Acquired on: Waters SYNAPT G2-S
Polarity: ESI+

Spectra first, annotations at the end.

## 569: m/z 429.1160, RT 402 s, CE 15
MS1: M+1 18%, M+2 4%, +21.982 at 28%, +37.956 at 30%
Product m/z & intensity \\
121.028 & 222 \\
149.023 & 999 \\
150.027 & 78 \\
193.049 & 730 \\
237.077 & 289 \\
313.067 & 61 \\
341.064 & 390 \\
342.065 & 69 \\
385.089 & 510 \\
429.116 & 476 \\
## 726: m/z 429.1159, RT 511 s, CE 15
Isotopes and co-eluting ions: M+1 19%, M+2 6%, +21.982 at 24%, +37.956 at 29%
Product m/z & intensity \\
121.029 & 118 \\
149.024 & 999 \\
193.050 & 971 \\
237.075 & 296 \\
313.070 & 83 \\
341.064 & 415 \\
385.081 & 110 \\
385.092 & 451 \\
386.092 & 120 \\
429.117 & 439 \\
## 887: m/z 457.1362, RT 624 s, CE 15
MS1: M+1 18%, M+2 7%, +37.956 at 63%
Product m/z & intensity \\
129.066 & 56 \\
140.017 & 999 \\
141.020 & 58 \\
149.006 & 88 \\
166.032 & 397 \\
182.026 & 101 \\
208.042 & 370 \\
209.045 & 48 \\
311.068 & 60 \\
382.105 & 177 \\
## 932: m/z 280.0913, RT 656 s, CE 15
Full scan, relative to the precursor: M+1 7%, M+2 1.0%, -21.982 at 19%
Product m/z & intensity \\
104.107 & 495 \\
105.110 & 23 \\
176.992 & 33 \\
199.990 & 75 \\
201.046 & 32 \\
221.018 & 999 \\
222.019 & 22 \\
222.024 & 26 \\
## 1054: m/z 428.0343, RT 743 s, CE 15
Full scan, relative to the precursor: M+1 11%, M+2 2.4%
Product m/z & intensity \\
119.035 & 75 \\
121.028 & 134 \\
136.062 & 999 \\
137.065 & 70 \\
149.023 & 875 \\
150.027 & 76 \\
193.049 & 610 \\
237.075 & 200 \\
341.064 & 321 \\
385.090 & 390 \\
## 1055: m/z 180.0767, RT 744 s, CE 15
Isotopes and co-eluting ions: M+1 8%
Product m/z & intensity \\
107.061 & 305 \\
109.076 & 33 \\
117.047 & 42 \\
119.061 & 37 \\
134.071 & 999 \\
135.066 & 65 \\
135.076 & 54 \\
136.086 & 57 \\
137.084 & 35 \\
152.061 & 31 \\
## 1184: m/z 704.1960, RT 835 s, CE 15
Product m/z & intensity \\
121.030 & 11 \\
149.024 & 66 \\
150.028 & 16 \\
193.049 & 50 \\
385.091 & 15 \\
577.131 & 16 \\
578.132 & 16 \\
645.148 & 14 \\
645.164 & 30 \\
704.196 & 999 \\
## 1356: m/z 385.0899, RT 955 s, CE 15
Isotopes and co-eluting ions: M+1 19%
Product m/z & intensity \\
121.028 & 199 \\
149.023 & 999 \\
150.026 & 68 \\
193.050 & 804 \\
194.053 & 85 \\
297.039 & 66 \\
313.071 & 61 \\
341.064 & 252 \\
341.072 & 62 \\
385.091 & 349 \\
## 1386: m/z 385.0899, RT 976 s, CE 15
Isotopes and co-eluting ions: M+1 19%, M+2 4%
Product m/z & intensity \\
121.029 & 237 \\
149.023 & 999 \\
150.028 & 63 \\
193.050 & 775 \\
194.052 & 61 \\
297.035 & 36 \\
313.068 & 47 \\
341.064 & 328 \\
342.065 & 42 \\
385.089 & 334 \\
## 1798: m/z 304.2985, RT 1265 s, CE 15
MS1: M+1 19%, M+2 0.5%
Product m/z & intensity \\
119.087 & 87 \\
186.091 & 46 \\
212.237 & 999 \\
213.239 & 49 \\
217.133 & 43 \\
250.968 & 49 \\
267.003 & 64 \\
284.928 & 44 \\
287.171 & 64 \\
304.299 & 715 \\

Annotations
569 (429.1160): C22H21O9+; most likely C22H20O9 as [M+H]+. No structure assigned. Class: Carboxylic acids and derivatives. (p = 0.95).
Chance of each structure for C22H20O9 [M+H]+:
O=C1OCCOCCOC(=O)c2ccc(cc2)C(=O)OCCOC(=O)c2ccc1cc2: 30%
O=C1OCCOCCOC(=O)c2cccc(c2)C(=O)OCCOC(=O)c2cccc1c2: 8%
something else: 62%
Fragment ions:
429.116 C22H21O9+ (precursor)
237.077 C12H13O5+ loss of C10H8O4
121.028 C7H5O2+
726 (429.1159): C22H21O9+; most likely C22H20O9 as [M+H]+. No structure assigned.
Chance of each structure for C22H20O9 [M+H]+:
O=C1OCCOCCOC(=O)c2ccc(cc2)C(=O)OCCOC(=O)c2ccc1cc2: 30%
O=C1OCCOCCOC(=O)c2cccc(c2)C(=O)OCCOC(=O)c2cccc1c2: 8%
something else: 62%
Fragment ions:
429.117 C22H21O9+ (precursor)
385.092 C20H17O8+ loss of C2H4O
237.075 C12H13O5+ loss of C10H8O4
121.029 C7H5O2+
887 (457.1362): C18H25N4O8S+; most likely C18H24N4O8S as [M+H]+. No structure assigned. (p = 1.00).
Chance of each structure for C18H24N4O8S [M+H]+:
acetaminophen glutathione conjugate, CC(=O)Nc1ccc(O)c(SCC(NC(=O)CCC(N)C(=O)O)C(=O)NCC(=O)O)c1: 52%
something else: 48%
Fragment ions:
208.042 C10H10NO2S+
182.026 C6H6N4OS+•
166.032 C8H8NOS+
140.017 C6H6NOS+
129.066 C5H9N2O2+
932 (280.0913): C8H20NO6P, seen as [M+Na]+; assigned to Glycero-3-phosphocholine, C[N+](C)(C)CCOP(=O)([O-])OCC(O)CO. (p = 0.96).
Chance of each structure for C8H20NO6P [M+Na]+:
Glycero-3-phosphocholine, C[N+](C)(C)CCOP(=O)([O-])OCC(O)CO: 96%
something else: 4%
Fragment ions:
221.018 C5H11NaO6P+ (piece *CCOP(=O)([O-])OCC(O)CO)
104.107 C5H14NO+ choline
1054 (428.0343): Adenosine 3',5'-diphosphate, Nc1ncnc2c1ncn2C1OC(COP(=O)(O)O)C(OP(=O)(O)O)C1O or a close isomer (C10H15N5O10P2, [M+H]+).
Fragment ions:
237.075 C6H14N4O4P+ loss of C4H2NO6P
136.062 C5H6N5+
1055 (180.0767): C8H10N3O2+; most likely C8H9N3O2 as [M+H]+. No structure assigned.
Chance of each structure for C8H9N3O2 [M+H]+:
5,6,7,8-tetrahydropyrido[3,4-b]pyrazine-7-carboxylic acid, O=C(O)C1Cc2nccnc2CN1: 51%
something else: 49%
Fragment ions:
134.071 C7H8N3+ loss of CH2O2
107.061 C6H7N2+ loss of C2H3NO2
1184 (704.1960): Formula only (level 4): C36H24F3N9O4, [M+H]+.
Fragment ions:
704.196 C36H25F3N9O4+ (precursor)
645.148 C33H18F3N9O3+•
121.030 C4H6FO3+
1356 (385.0899): Composition C20H17O8+; not identified further. (p = 0.94).
Fragment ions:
385.091 C20H17O8+ (precursor)
313.071 C17H13O6+ loss of C3H4O2
297.039 C16H9O6+ loss of C4H8O2
121.028 C7H5O2+
1386 (385.0899): Composition C20H17O8+; not identified further. (p = 0.94).
Fragment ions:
385.089 C20H17O8+ (precursor)
121.029 C7H5O2+
1798 (304.2985): Composition C21H38N+; not identified further. (p = 0.94).
Fragment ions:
304.299 C21H38N+ (precursor)
212.237 C14H30N+ loss of C7H8
119.087 C9H11+ loss of C12H27N
